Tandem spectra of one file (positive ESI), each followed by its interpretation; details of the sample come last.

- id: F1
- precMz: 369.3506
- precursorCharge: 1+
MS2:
#1 67.055 20 (C5H7+)
#2 81.070 41 (C6H9+)
#3 83.086 19 (C6H11+)
#4 93.070 17 (C7H9+)
#5 95.086 42 (C7H11+)
#6 105.070 22 (C8H9+)
#7 107.086 21 (C8H11+)
#8 109.101 37 (C8H13+)
#9 119.086 19 (C9H11+)
#10 133.101 17 (C10H13+)
#11 135.117 27 (C10H15+)
#12 147.117 47 (C11H15+)
#13 161.132 34 (C12H17+)
#14 369.351 100 (precursor)
Annotation: The ion is C27H45+. Confidence 1.00. Retention time: 0.2 min.

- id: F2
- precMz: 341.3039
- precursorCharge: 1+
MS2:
#1 55.055 6 (C4H7+)
#2 57.034 14 (C3H5O+)
#3 57.071 50 (C4H9+)
#4 67.055 8 (C5H7+)
#5 69.071 8 (C5H9+)
#6 71.086 26 (C5H11+)
#7 81.070 14 (C6H9+)
#8 83.086 13 (C6H11+)
#9 85.102 19 (C6H13+)
#10 95.086 19 (C7H11+)
#11 97.102 11 (C7H13+)
#12 109.102 7 (C8H13+)
#13 123.117 6 (C9H15+)
#14 341.305 100 (precursor)
Annotation: The ion is C21H41O3+. Class: Glycerolipids. Confidence 1.00. Retention time: 0.2 min.

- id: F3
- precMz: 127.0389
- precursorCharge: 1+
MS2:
#1 53.039 5 (C4H5+)
#2 55.019 5 (C3H3O+)
#3 57.034 5 (C3H5O+)
#4 67.055 10
#5 71.050 9 (C4H7O+)
#6 79.055 4
#7 81.034 26 (C5H5O+)
#8 81.070 13
#9 84.045 6
#10 99.044 7 (C5H7O2+)
#11 99.056 4
#12 109.029 11 (C6H5O2+)
#13 110.024 13
#14 127.039 100 (precursor)
Annotation: The ion is C6H7O3+. Confidence 1.00. Retention time: 0.2 min.

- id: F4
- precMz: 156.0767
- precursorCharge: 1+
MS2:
#1 83.061 7 (C4H7N2+ (piece *Cc1cnc[nH]1))
#2 93.045 5 (C5H5N2+)
#3 95.061 7 (C5H7N2+)
#4 110.071 100 (C5H8N3+ histidine immonium)
#5 156.077 17 (precursor)
Annotation: C6H9N3O2, seen as [M+H]+. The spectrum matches histidine, NC(Cc1cnc[nH]1)C(=O)O (MSI level 2). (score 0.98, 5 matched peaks). Retention time: 0.2 min.

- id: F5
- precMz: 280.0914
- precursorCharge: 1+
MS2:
#1 86.097 25 (C5H12N+)
#2 104.107 88 (C5H14NO+ choline)
#3 221.018 100 (C5H11NaO6P+ (piece *CCOP(=O)([O-])OCC(O)CO))
#4 280.092 85 (precursor)
Annotation: C8H20NO6P, seen as [M+Na]+. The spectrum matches Glycero-3-phosphocholine, C[N+](C)(C)CCOP(=O)([O-])OCC(O)CO (MSI level 2). Regioisomers cannot be ruled out by MS2. Retention time: 0.3 min.

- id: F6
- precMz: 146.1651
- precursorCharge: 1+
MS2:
#1 58.066 7 (C3H8N+)
#2 60.081 6
#3 72.081 100 (C4H10N+ (piece *CCCCN))
#4 75.092 4 (C3H11N2+)
#5 84.081 7
#6 87.045 15
#7 112.112 23
#8 129.139 9 (C7H17N2+)
#9 146.165 6 (precursor)
Annotation: [M+H]+ of spermidine (C7H19N3); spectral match. N(CCCN)CCCCN. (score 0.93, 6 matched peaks). Retention time: 0.3 min.

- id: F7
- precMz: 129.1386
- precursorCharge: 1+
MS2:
#1 58.066 16 (C3H8N+)
#2 72.081 8 (C4H10N+)
#3 84.081 44 (C5H10N+)
#4 112.112 100 (C7H14N+)
#5 129.139 44 (precursor)
Annotation: C7H17N2+; most likely C7H16N2 as [M+H]+. No structure assigned. Confidence 0.93. Retention time: 0.3 min.
Chance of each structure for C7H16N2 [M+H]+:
  3-pyrrolidin-1-ylpropan-1-amine, NCCCN1CCCC1: 0.23
  none of these: 0.77

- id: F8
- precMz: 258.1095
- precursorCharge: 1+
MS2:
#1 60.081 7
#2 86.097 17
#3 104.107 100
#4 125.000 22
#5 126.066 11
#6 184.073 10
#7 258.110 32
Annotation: Not annotated. Retention time: 0.3 min.

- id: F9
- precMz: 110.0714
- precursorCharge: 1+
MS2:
#1 56.050 6 (C3H6N+)
#2 68.983 3
#3 81.045 3 (C4H5N2+)
#4 82.053 2
#5 82.066 2
#6 83.061 51 (C4H7N2+)
#7 86.993 6
#8 93.045 34 (C5H5N2+)
#9 100.025 5
#10 105.004 7
#11 110.072 100 (precursor)
Annotation: C5H8N3+; most likely C5H7N3 as [M+H]+. No structure assigned. Confidence 0.98. Retention time: 0.3 min.
Chance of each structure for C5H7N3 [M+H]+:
  2-(1H-imidazol-5-yl)ethenamine, NC=Cc1cnc[nH]1: 0.16
  none of these: 0.84

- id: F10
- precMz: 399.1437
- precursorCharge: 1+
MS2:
#1 56.050 17 (C3H6N+)
#2 61.011 6 (C2H5S+)
#3 69.034 5 (C4H5O+)
#4 74.024 5 (C2H4NO2+)
#5 74.061 6 (C3H8NO+)
#6 97.029 73 (C5H5O2+)
#7 102.055 32 (C4H8NO2+ (piece *CCC(N)C(=O)O))
#8 136.062 85 (C5H6N5+ protonated adenine)
#9 250.093 100 (C10H12N5O3+ (piece *CC1OC(n2cnc3c(N)ncnc32)C(O)C1O))
#10 264.090 7
#11 298.097 22 (C11H16N5O3S+)
#12 399.142 3 (precursor)
Annotation: S-adenosyl-L-methionine, C15H23N6O5S, [M]+, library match (level 2). SMILES O1C(C[S+](C)CCC(N)C(=O)O)C(O)C(O)C1n1cnc2c(N)ncnc21. Retention time: 0.3 min.

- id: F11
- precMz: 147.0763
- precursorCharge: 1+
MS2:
#1 84.045 100 (C4H6NO+)
#2 84.081 23
#3 101.071 4 (C4H9N2O+)
#4 102.055 4 (C4H8NO2+)
#5 130.050 55 (C5H8NO3+)
#6 130.086 5
#7 147.077 4 (precursor)
Annotation: Putatively Glutamine (C5H10N2O3, [M+H]+): N=C(O)CCC(N)C(=O)O. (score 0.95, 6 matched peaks). Retention time: 0.3 min.

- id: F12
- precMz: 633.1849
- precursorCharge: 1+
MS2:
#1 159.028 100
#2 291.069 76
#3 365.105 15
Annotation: No confident match or formula. Retention time: 0.3 min.

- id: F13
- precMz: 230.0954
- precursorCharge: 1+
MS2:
#1 60.081 29 (C3H10N+ protonated trimethylamine)
#2 68.050 7 (C4H6N+)
#3 69.058 10
#4 86.006 3 (C3H4NS+)
#5 100.022 8 (C4H6NS+)
#6 127.033 100 (C5H7N2S+)
#7 186.106 44 (C8H16N3S+)
#8 230.096 27 (precursor)
Annotation: Ergothioneine, C9H15N3O2S, [M+H]+, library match (level 2). SMILES C(Cc1c[nH]c(=S)[nH]1)(C(=O)[O-])[N+](C)(C)C. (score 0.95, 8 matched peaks). Retention time: 0.4 min.

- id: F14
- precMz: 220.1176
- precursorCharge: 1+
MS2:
#1 70.029 7 (C3H4NO+)
#2 72.045 10 (C3H6NO+)
#3 85.065 9 (C5H9O+)
#4 87.045 9
#5 90.055 100 (C3H8NO2+)
#6 97.029 9
#7 98.024 13 (C4H4NO2+)
#8 116.034 16 (C4H6NO3+ (piece *C(=O)NCCC(=O)O))
#9 124.076 16 (C7H10NO+)
#10 142.086 7 (C7H12NO2+)
#11 184.097 20 (C9H14NO3+)
#12 202.071 8
#13 202.107 34 (C9H16NO4+)
#14 220.118 54 (precursor)
Annotation: pantothenic acid, C9H17NO5, [M+H]+, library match (level 2). SMILES CC(C)(CO)C(O)C(=O)NCCC(=O)O. Retention time: 0.4 min.

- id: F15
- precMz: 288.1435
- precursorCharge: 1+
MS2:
#1 60.081 9 (C3H10N+)
#2 81.034 5
#3 85.029 100 (C4H5O2+)
#4 109.029 19
#5 116.071 4
#6 127.039 29 (C6H7O3+)
#7 144.102 3 (C7H14NO2+)
#8 229.071 12 (C10H13O6+)
#9 288.144 70 (precursor)
Annotation: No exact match. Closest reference: CAR 5:1 ([M]+ 244.1543), shifted by +43.9898 (+CO2). That gives C13H22NO6+. Suggests a carboxyl group added. The scaffold is a hypothesis. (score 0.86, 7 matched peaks). Retention time: 0.4 min.

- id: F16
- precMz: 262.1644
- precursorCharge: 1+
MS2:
#1 59.050 7 (C3H7O+)
#2 60.081 9 (C3H10N+)
#3 85.029 100 (C4H5O2+)
#4 90.055 11 (C3H8NO2+)
#5 98.984 6
#6 144.102 3
#7 145.050 8 (C6H9O4+)
#8 262.165 58 (precursor)
Annotation: [M+H]+ of CAR 5:0;O, C12H23NO5 (rule-based lipid annotation). Retention time: 0.5 min.

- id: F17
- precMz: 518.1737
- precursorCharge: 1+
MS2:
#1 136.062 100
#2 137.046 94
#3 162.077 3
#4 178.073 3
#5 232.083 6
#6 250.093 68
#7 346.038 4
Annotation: No confident match or formula. Retention time: 0.5 min.

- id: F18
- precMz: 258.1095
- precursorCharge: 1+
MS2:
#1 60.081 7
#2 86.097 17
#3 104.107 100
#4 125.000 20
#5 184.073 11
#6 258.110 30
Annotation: No confident match or formula. Retention time: 0.5 min.

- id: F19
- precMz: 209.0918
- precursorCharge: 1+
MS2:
#1 70.066 10
#2 74.024 19 (C2H4NO2+)
#3 84.045 12
#4 94.066 100 (C6H8N+ (piece *c1ccccc1N))
#5 99.008 15 (C4H3O3+)
#6 118.065 34 (C8H8N+)
#7 120.045 29 (C7H6NO+ (piece *C(=O)c1ccccc1N))
#8 132.044 13 (C8H6NO+)
#9 136.076 36 (C8H10NO+ (piece *CC(=O)c1ccccc1N))
#10 146.060 79 (C9H8NO+)
#11 150.055 23 (C8H8NO2+)
#12 174.055 30 (C10H8NO2+)
#13 192.065 64 (C10H10NO3+)
#14 209.095 9
Annotation: Level 2: Kynurenine | C10H12N2O3 | [M+H]+ | Nc1ccccc1C(=O)CC(N)C(=O)O. Retention time: 0.5 min.

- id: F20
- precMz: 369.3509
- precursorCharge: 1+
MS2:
#1 67.055 15 (C5H7+)
#2 69.070 16 (C5H9+)
#3 81.070 33 (C6H9+)
#4 93.070 16 (C7H9+)
#5 95.086 41 (C7H11+)
#6 105.070 19 (C8H9+)
#7 107.086 14 (C8H11+)
#8 109.101 36 (C8H13+)
#9 119.086 15 (C9H11+)
#10 133.101 16 (C10H13+)
#11 135.117 29 (C10H15+)
#12 147.117 48 (C11H15+)
#13 161.133 29 (C12H17+)
#14 369.351 100 (precursor)
Annotation: Level 4: C27H45+. Retention time: 0.6 min.

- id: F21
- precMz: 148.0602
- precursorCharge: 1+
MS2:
#1 56.050 5 (C3H6N+)
#2 84.045 100 (C4H6NO+)
#3 85.048 4
#4 88.040 68
#5 102.055 25 (C4H8NO2+)
#6 130.050 21 (C5H8NO3+)
#7 131.053 4
#8 148.060 11 (precursor)
Annotation: [M+H]+ of C5H9NO4. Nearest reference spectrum glutamic acid, NC(CCC(=O)O)C(=O)O; the fit is partial, so an isomer is as likely. The spectrum does not separate it from N-methyl-d-aspartic acid (CNC(CC(=O)O)C(=O)O). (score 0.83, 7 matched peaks). Retention time: 0.7 min.

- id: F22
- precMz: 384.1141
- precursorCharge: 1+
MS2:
#1 136.062 17
#2 137.046 18
#3 148.062 5 (C6H6N5+)
#4 162.077 31
#5 184.073 5
#6 188.057 12
#7 192.052 16
#8 206.067 7
#9 234.062 9
#10 252.072 100
#11 384.115 30 (precursor)
Annotation: [M+H]+, C14H17N5O8, n1cnc2c(ncn2C2OC(CO)C(O)C2O)c1NC(CC(=O)O)C(=O)O, S-N6-succinyladenosine [level 2]. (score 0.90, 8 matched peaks). Retention time: 0.7 min.

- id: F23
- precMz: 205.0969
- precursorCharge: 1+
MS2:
#1 118.065 30 (C8H8N+)
#2 132.081 8 (C9H10N+)
#3 143.073 4
#4 144.081 17 (C10H10N+)
#5 146.060 77 (C9H8NO+)
#6 159.091 10 (C10H11N2+)
#7 170.060 7 (C11H8NO+)
#8 188.070 100 (C11H10NO2+)
Annotation: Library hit: Tryptophan; C11H12N2O2; [M+H]+; NC(Cc1c[nH]c2ccccc12)C(=O)O. The isomer O=C(O)CNCc1c[nH]c2ccccc12 fits about as well. Retention time: 0.7 min.

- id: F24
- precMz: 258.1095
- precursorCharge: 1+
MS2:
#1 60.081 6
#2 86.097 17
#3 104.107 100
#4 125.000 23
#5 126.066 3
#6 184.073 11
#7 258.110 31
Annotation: Unassigned. Retention time: 0.7 min.

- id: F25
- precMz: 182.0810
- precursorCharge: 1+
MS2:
#1 91.055 23 (C7H7+)
#2 95.050 9 (C6H7O+)
#3 119.049 31 (C8H7O+)
#4 123.044 41 (C7H7O2+)
#5 136.076 100 (C8H10NO+)
#6 147.044 16 (C9H7O2+)
#7 165.055 39 (C9H9O3+)
#8 182.081 9 (precursor)
Annotation: The ion is C9H12NO3+. Confidence 1.00. Retention time: 0.7 min.

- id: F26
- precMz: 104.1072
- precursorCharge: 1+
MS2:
#1 58.066 32 (C3H8N+)
#2 60.081 24 (C3H10N+)
#3 60.958 1
#4 62.061 1
#5 86.060 3
#6 87.045 3
#7 104.107 100 (precursor)
Annotation: The ion is C5H14NO+. Confidence 1.00. Retention time: 0.8 min.

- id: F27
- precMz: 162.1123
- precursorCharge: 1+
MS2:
#1 58.996 6
#2 60.081 25 (C3H10N+)
#3 84.045 6 (C4H6NO+)
#4 84.960 13
#5 85.029 14 (C4H5O2+)
#6 98.060 5 (C5H8NO+)
#7 102.092 11 (C5H12NO+)
#8 103.039 35 (C4H7O3+)
#9 114.956 5
#10 116.017 6
#11 116.071 8 (C5H10NO2+)
#12 116.972 12
#13 117.980 6
#14 162.112 100 (precursor)
Annotation: The ion is C7H16NO3+. Confidence 1.00. Retention time: 0.8 min.

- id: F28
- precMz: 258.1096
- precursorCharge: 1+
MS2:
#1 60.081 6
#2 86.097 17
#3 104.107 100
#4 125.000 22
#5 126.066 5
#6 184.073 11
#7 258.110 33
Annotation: Unassigned. Retention time: 0.9 min.

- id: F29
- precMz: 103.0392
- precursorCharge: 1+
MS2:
#1 56.966 15
#2 57.034 24 (C3H5O+)
#3 58.074 3
#4 58.961 3
#5 60.045 11
#6 61.040 3
#7 75.045 3 (C3H7O2+)
#8 79.018 4
#9 84.960 9
#10 85.029 72 (C4H5O2+)
#11 86.032 9
#12 86.061 7
#13 103.039 100 (precursor)
Annotation: The ion is C4H7O3+. May be an in-source fragment. Confidence 0.90. Retention time: 0.9 min.

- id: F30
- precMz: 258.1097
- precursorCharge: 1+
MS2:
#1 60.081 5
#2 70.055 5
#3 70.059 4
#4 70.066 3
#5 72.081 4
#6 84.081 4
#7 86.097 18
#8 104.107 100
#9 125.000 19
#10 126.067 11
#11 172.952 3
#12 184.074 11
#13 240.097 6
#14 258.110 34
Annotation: No annotation. Retention time: 1.1 min.

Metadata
Organism or sample type: Golden Syrian hamster
Instrument: Q Exactive Plus
Material: liver
Method: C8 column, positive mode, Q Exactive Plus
Treatment: no antibiotics
Health: uninfected
Dataset: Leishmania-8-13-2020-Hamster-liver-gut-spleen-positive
